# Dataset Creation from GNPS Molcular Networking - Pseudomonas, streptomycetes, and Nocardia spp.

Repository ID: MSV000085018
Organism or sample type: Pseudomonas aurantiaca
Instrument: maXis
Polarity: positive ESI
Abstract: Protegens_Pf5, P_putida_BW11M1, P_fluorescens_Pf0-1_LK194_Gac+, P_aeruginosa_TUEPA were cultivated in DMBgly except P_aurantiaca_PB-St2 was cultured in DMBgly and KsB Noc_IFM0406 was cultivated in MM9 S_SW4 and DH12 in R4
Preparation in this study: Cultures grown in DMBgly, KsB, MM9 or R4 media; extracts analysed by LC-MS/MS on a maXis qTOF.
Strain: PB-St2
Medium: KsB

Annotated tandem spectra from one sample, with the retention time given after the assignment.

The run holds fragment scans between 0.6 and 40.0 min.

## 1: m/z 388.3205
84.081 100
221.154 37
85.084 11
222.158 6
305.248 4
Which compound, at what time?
The ion is C25H42NO2+. Confidence 0.99. tR 20.6 min.
Peak assignments: 84.081 C5H10N+; 221.154 C14H21O2+; 305.248 C20H33O2+ (loss of C5H9N)

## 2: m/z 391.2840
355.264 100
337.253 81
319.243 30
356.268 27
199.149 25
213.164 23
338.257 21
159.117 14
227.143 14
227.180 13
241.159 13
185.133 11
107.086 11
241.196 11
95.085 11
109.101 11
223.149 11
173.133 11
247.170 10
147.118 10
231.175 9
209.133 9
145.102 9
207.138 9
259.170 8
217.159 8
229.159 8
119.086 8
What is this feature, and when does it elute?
The ion is C24H39O4+. Likely class: Steroids and steroid derivatives. Confidence 1.00. tR 19.5 min.
Structure candidates, most likely first: 29% Apocholic acid, CC(CCC(=O)O)C1CCC2=C3CCC4CC(O)CCC4(C)C3CC(O)C21C as [M+H]+; 11% cholic acid, CC(CCC(=O)O)C1CCC2C3C(O)CC4CC(O)CCC4(C)C3CC(O)C12C as [M+H-H2O]+; 8% 3a,7k-chenodeoxy-cholic-acid, CC(CCC(=O)O)C1CCC2C3C(=O)CC4CC(O)CCC4(C)C3CCC12C as [M+H]+; 5% 3alpha,11beta,12beta-Trihydroxy-5beta-cholan-24-oic Acid, CC(CCC(=O)O)C1CCC2C3CCC4CC(O)CCC4(C)C3C(O)C(O)C12C as [M+H-H2O]+; 5% 3alpha,12alpha,15alpha-Trihydroxy-5beta-cholan-24-oic Acid, CC(CCC(=O)O)C1CC(O)C2C3CCC4CC(O)CCC4(C)C3CC(O)C12C as [M+H-H2O]+; 42% none of these
Peak assignments: 95.085 C7H11+; 107.086 C8H11+; 109.101 C8H13+; 119.086 C9H11+; 145.102 C11H13+; 147.118 C11H15+; 159.117 C12H15+; 173.133 C13H17+; 185.133 C14H17+; 199.149 C15H19+; 207.138 C13H19O2+; 209.133 C16H17+; 213.164 C16H21+; 217.159 C15H21O+; 227.180 C17H23+; 229.159 C16H21O+; 231.175 C16H23O+; 241.196 C18H25+; 247.170 C16H23O2+; 259.170 C17H23O2+; 319.243 C24H31+ (loss of H8O4); 337.253 C24H33O+ (loss of 3 H2O); 355.264 C24H35O2+ (loss of 2 H2O)

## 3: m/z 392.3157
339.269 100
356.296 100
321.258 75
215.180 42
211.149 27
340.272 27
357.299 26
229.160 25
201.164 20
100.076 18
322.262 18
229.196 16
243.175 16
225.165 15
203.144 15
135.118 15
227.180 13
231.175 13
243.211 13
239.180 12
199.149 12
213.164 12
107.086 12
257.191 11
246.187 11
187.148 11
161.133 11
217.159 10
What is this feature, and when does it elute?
The ion is C24H42NO3+. Likely class: Steroids and steroid derivatives. Confidence 0.93. tR 18.5 min.
Peak assignments: 100.076 C5H10NO+; 107.086 C8H11+; 135.118 C10H15+; 161.133 C12H17+; 187.148 C14H19+; 199.149 C15H19+; 201.164 C15H21+; 203.144 C14H19O+; 211.149 C16H19+; 213.164 C16H21+; 215.180 C16H23+; 217.159 C15H21O+; 229.196 C17H25+; 231.175 C16H23O+; 243.211 C18H27+; 246.187 C16H24NO+; 321.258 C24H33+ (loss of H9NO3); 339.269 C24H35O+ (loss of 2 H2O + NH3); 356.296 C24H38NO+ (loss of 2 H2O)

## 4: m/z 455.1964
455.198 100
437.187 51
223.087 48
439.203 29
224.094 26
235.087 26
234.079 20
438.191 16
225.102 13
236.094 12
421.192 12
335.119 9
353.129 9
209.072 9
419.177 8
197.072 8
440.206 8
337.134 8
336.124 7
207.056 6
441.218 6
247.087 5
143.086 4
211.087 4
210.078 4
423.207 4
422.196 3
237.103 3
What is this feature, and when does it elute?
C28H27N2O4+ fits the precursor and fragments; [M+H]+ of C28H26N2O4. Structure not assigned. tR 20.1 min.
Peak assignments: 143.086 C11H11+; 197.072 C12H9N2O+; 207.056 C13H7N2O+; 209.072 C13H9N2O+; 211.087 C13H11N2O+; 223.087 C14H11N2O+; 224.094 C14H12N2O+•; 234.079 C15H10N2O+•; 235.087 C15H11N2O+; 236.094 C15H12N2O+•; 237.103 C15H13N2O+; 247.087 C16H11N2O+; 335.119 C23H15N2O+; 336.124 C20H18NO4+; 337.134 C23H17N2O+; 353.129 C23H17N2O2+; 419.177 C28H23N2O2+ (loss of 2 H2O); 437.187 C28H25N2O3+ (loss of H2O); 455.198 precursor

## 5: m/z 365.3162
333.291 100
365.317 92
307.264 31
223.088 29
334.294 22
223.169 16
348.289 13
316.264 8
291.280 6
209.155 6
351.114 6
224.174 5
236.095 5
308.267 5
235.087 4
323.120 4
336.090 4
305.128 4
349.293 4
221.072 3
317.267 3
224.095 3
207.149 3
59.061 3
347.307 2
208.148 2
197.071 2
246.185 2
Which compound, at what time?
Ion C22H41N2O2+, likely [M+H]+ of C22H40N2O2; structure open. Confidence 0.96. tR 20.4 min.
Peak assignments: 209.155 C13H21O2+; 223.169 C14H23O2+; 291.280 C19H35N2+ (loss of C3H6O2); 307.264 C20H35O2+ (loss of C2H6N2); 316.264 C21H34NO+ (loss of CH7NO); 333.291 C21H37N2O+ (loss of CH4O); 348.289 C22H38NO2+ (loss of NH3); 365.317 precursor

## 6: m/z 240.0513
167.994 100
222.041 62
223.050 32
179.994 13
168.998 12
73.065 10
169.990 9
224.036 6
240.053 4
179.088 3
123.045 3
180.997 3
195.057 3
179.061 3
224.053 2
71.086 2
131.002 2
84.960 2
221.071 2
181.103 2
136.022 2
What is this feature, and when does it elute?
Ion C11H14NOS2+, likely [M+H]+ of C11H13NOS2; structure open. Likely class: Benzothiazoles. Confidence 0.94. tR 18.6 min.
Structure candidates for C11H13NOS2 [M+H]+, most likely first: 23% 3-(1,3-benzothiazol-2-ylsulfanyl)butan-2-ol, CC(O)C(C)Sc1nc2ccccc2s1; 16% 1-(1,3-benzothiazol-2-ylsulfanyl)butan-2-ol, CCC(O)CSc1nc2ccccc2s1; 5% 4-(1,3-benzothiazol-2-ylsulfanyl)butan-2-ol, CC(O)CCSc1nc2ccccc2s1; 56% none of these
Peak assignments: 73.065 C4H9O+; 167.994 C7H6NS2+ (loss of C4H8O); 179.994 C8H6NS2+ (loss of C3H8O); 222.041 C11H12NS2+ (loss of H2O); 240.053 precursor

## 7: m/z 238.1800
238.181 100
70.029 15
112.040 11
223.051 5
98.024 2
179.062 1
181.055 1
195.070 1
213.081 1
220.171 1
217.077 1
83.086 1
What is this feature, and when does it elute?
Ion C14H24NO2+, likely [M+H]+ of C14H23NO2; structure open. Confidence 0.94. tR 20.0 min.
Structure candidates for C14H23NO2 [M+H]+, most likely first: 24% 1-(1,3-oxazol-2-yl)undecan-1-one, CCCCCCCCCCC(=O)c1ncco1; 76% none of these
Peak assignments: 70.029 C3H4NO+; 98.024 C4H4NO2+; 112.040 C5H6NO2+; 238.181 precursor

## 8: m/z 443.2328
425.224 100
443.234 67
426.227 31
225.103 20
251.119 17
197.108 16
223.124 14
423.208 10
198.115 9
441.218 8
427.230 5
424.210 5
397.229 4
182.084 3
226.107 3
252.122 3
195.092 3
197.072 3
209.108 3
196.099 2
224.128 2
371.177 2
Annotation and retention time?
The ion is C28H31N2O3+. Confidence 0.96. tR 19.3 min.
Peak assignments: 197.108 C13H13N2+; 223.124 C15H15N2+; 225.103 C14H13N2O+; 251.119 C16H15N2O+; 425.224 C28H29N2O2+ (loss of H2O); 443.234 precursor

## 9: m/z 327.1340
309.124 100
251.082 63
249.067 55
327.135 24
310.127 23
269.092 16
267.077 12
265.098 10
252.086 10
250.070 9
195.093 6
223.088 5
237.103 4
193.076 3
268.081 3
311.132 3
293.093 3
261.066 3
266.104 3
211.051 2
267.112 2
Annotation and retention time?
Ion C18H19N2O4+, likely [M+H]+ of C18H18N2O4; structure open. Confidence 0.85. tR 19.2 min.
Peak assignments: 195.093 C13H11N2+; 223.088 C14H11N2O+; 249.067 C15H9N2O2+ (loss of C3H10O2); 251.082 C15H11N2O2+ (loss of C3H8O2); 265.098 C16H13N2O2+ (loss of C2H6O2); 267.077 C15H11N2O3+ (loss of C3H8O); 269.092 C15H13N2O3+ (loss of C3H6O); 309.124 C18H17N2O3+ (loss of H2O); 327.135 precursor

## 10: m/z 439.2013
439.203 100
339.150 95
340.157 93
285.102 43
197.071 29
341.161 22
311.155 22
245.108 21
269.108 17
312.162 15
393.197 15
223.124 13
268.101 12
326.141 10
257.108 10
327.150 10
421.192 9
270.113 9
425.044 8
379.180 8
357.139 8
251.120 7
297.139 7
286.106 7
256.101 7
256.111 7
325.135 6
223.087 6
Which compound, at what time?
C28H27N2O3+ fits the precursor and fragments; [M+H]+ of C28H26N2O3. Structure not assigned. tR 20.0 min.
Peak assignments: 197.071 C12H9N2O+; 223.087 C14H11N2O+; 223.124 C15H15N2+; 245.108 C17H13N2+; 257.108 C18H13N2+; 268.101 C19H12N2+•; 269.108 C19H13N2+; 270.113 C16H16NO3+; 285.102 C19H13N2O+; 297.139 C21H17N2+; 311.155 C22H19N2+; 312.162 C22H20N2+•; 325.135 C22H17N2O+; 326.141 C22H18N2O+•; 327.150 C22H19N2O+; 339.150 C23H19N2O+; 340.157 C23H20N2O+•; 357.139 C26H17N2+ (loss of C2H10O3); 379.180 C26H23N2O+ (loss of C2H4O2); 393.197 C27H25N2O+ (loss of CH2O2); 421.192 C28H25N2O2+ (loss of H2O); 439.203 precursor

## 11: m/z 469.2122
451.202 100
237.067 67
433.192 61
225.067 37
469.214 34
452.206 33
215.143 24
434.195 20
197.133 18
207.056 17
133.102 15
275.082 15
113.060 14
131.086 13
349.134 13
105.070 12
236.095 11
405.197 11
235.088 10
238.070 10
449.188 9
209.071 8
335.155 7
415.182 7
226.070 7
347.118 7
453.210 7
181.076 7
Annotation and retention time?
The ion is C29H29N2O4+. Confidence 0.94. tR 20.5 min.
Peak assignments: 105.070 C8H9+; 113.060 C6H9O2+; 131.086 C10H11+; 133.102 C10H13+; 181.076 C12H9N2+; 197.133 C15H17+; 207.056 C13H7N2O+; 209.071 C13H9N2O+; 215.143 C15H19O+; 225.067 C13H9N2O2+; 235.088 C15H11N2O+; 236.095 C15H12N2O+•; 237.067 C14H9N2O2+; 275.082 C17H11N2O2+; 335.155 C24H19N2+; 349.134 C24H17N2O+; 405.197 C28H25N2O+ (loss of CH2O2 + H2O); 415.182 C29H23N2O+ (loss of 3 H2O); 433.192 C29H25N2O2+ (loss of 2 H2O); 451.202 C29H27N2O3+ (loss of H2O); 469.214 precursor

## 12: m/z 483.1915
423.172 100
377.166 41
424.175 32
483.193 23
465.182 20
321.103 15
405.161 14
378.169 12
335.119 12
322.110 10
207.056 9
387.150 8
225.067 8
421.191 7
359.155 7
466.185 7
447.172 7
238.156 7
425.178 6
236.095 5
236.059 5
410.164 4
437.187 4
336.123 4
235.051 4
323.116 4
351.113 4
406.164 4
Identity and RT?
Ion C29H27N2O5+, likely [M+H]+ of C29H26N2O5; structure open. Confidence 0.94. tR 19.0 min.
Peak assignments: 207.056 C13H7N2O+; 225.067 C13H9N2O2+; 321.103 C22H13N2O+; 335.119 C23H15N2O+; 359.155 C26H19N2+; 377.166 C26H21N2O+; 387.150 C27H19N2O+ (loss of C2H8O4); 405.161 C27H21N2O2+ (loss of C2H6O3); 421.191 C28H25N2O2+ (loss of CH2O3); 423.172 C27H23N2O3+ (loss of C2H4O2); 437.187 C28H25N2O3+ (loss of CH2O2); 447.172 C29H23N2O3+ (loss of 2 H2O); 465.182 C29H25N2O4+ (loss of H2O); 483.193 precursor

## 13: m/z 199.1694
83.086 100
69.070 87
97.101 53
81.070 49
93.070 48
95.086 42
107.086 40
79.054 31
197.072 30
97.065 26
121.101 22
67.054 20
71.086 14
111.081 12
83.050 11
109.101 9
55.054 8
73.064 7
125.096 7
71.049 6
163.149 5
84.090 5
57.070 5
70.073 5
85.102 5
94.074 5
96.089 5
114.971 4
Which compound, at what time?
The ion is C12H23O2+. Confidence 1.00. tR 20.0 min.
Peak assignments: 55.054 C4H7+; 57.070 C4H9+; 67.054 C5H7+; 69.070 C5H9+; 71.049 C4H7O+; 71.086 C5H11+; 73.064 C4H9O+; 79.054 C6H7+; 81.070 C6H9+; 83.050 C5H7O+; 83.086 C6H11+; 85.102 C6H13+; 93.070 C7H9+; 95.086 C7H11+; 97.065 C6H9O+; 97.101 C7H13+; 107.086 C8H11+ (loss of C4H12O2); 109.101 C8H13+ (loss of C4H10O2); 111.081 C7H11O+ (loss of C5H12O); 121.101 C9H13+ (loss of C3H10O2); 125.096 C8H13O+ (loss of C4H10O); 163.149 C12H19+ (loss of 2 H2O)

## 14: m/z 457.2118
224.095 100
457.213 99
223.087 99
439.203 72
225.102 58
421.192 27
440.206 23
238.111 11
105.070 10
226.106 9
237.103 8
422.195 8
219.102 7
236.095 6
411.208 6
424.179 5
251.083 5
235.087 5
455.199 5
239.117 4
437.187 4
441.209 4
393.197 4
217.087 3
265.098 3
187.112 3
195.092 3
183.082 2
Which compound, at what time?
Ion formula probably C28H29N2O4+. Confidence 0.88. tR 19.5 min.
Peak assignments: 105.070 C8H9+; 219.102 C13H15O3+; 223.087 C14H11N2O+; 224.095 C14H12N2O+•; 225.102 C14H13N2O+; 235.087 C15H11N2O+; 237.103 C15H13N2O+; 238.111 C15H14N2O+•; 251.083 C15H11N2O2+; 411.208 C27H27N2O2+ (loss of CH2O2); 421.192 C28H25N2O2+ (loss of 2 H2O); 439.203 C28H27N2O3+ (loss of H2O); 457.213 precursor

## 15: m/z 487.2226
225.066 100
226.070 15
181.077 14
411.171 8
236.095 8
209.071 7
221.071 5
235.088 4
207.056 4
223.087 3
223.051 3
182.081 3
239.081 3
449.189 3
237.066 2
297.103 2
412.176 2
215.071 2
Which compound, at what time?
Ion formula probably C29H31N2O5+. Confidence 0.63. tR 18.8 min.
Peak assignments: 181.077 C12H9N2+; 209.071 C13H9N2O+; 221.071 C14H9N2O+; 225.066 C13H9N2O2+; 411.171 C26H23N2O3+ (loss of C3H8O2)

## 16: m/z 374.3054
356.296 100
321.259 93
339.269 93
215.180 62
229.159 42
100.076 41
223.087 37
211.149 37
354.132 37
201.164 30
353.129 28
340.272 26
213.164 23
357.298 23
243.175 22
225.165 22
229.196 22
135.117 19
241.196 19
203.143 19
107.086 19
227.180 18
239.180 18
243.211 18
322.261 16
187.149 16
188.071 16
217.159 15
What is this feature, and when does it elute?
Level 3: related to the [M+H-H2O]+ ion of glycodeoxycholic acid, CC(CCC(=O)NCC(=O)O)C1CCC2C3CCC4CC(O)CCC4(C)C3CC(O)C12C, with -C2H2O2 (-58.0055 Da). Ion formula C24H40NO2+. The link is tentative. tR 18.5 min.
Peak assignments: 100.076 C5H10NO+; 107.086 C8H11+; 135.117 C10H15+; 187.149 C14H19+; 201.164 C15H21+; 203.143 C14H19O+; 213.164 C16H21+; 215.180 C16H23+; 227.180 C17H23+; 229.159 C16H21O+; 229.196 C17H25+; 241.196 C18H25+; 243.175 C17H23O+; 243.211 C18H27+; 321.259 C24H33+ (loss of 2 H2O + NH3); 339.269 C24H35O+ (loss of H2O + NH3); 356.296 C24H38NO+ (loss of H2O)

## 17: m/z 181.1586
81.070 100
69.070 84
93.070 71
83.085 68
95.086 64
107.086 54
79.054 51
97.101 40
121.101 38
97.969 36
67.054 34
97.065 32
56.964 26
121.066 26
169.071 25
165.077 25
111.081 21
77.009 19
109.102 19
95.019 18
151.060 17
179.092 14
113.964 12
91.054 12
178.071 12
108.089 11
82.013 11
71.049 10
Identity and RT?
The ion is C12H21O+. Confidence 1.00. tR 20.0 min.
Peak assignments: 67.054 C5H7+; 69.070 C5H9+; 71.049 C4H7O+; 79.054 C6H7+; 81.070 C6H9+; 83.085 C6H11+ (loss of C6H10O); 91.054 C7H7+ (loss of C5H14O); 93.070 C7H9+ (loss of C5H12O); 95.086 C7H11+ (loss of C5H10O); 97.065 C6H9O+ (loss of C6H12); 97.101 C7H13+ (loss of C5H8O); 107.086 C8H11+ (loss of C4H10O); 109.102 C8H13+ (loss of C4H8O); 111.081 C7H11O+ (loss of C5H10); 121.101 C9H13+ (loss of C3H8O)

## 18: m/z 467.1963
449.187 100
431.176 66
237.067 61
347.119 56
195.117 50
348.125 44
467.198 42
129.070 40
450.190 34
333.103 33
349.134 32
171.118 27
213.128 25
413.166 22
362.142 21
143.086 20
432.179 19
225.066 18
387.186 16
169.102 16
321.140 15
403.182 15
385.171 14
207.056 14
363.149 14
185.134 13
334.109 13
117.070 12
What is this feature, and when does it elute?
Formula C29H26N2O4 ([M+H]+), rings plus double bonds: 18. No structure assigned. tR 20.3 min.
Peak assignments: 117.070 C9H9+; 129.070 C10H9+; 143.086 C11H11+; 169.102 C13H13+; 171.118 C13H15+; 185.134 C14H17+; 195.117 C15H15+; 207.056 C13H7N2O+; 213.128 C15H17O+; 225.066 C13H9N2O2+; 237.067 C14H9N2O2+; 321.140 C23H17N2+; 333.103 C23H13N2O+; 347.119 C24H15N2O+; 348.125 C21H18NO4+; 349.134 C24H17N2O+; 362.142 C25H18N2O+•; 363.149 C25H19N2O+; 385.171 C28H21N2+ (loss of CH6O4); 387.186 C28H23N2+ (loss of CH4O4); 403.182 C28H23N2O+ (loss of CH2O2 + H2O); 413.166 C29H21N2O+ (loss of 3 H2O); 431.176 C29H23N2O2+ (loss of 2 H2O); 449.187 C29H25N2O3+ (loss of H2O); 467.198 precursor

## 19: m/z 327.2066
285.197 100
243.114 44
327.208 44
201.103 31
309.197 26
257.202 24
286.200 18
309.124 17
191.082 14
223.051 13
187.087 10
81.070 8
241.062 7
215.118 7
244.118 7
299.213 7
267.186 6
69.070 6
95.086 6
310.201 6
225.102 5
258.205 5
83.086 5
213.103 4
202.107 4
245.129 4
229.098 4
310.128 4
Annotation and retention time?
Ion C20H27N2O2+, likely [M+H]+ of C20H26N2O2; structure open. Confidence 0.83. tR 18.6 min.
Peak assignments: 69.070 C5H9+; 81.070 C6H9+; 83.086 C6H11+; 95.086 C7H11+; 187.087 C11H11N2O+; 191.082 C10H11N2O2+; 201.103 C12H13N2O+; 213.103 C13H13N2O+; 215.118 C13H15N2O+; 225.102 C14H13N2O+; 229.098 C13H13N2O2+ (loss of C7H14); 243.114 C14H15N2O2+ (loss of C6H12); 245.129 C14H17N2O2+ (loss of C6H10); 257.202 C17H25N2+ (loss of C3H2O2); 267.186 C18H23N2+ (loss of C2H4O2); 285.197 C18H25N2O+ (loss of C2H2O); 299.213 C19H27N2O+ (loss of CO); 309.197 C20H25N2O+ (loss of H2O); 327.208 precursor
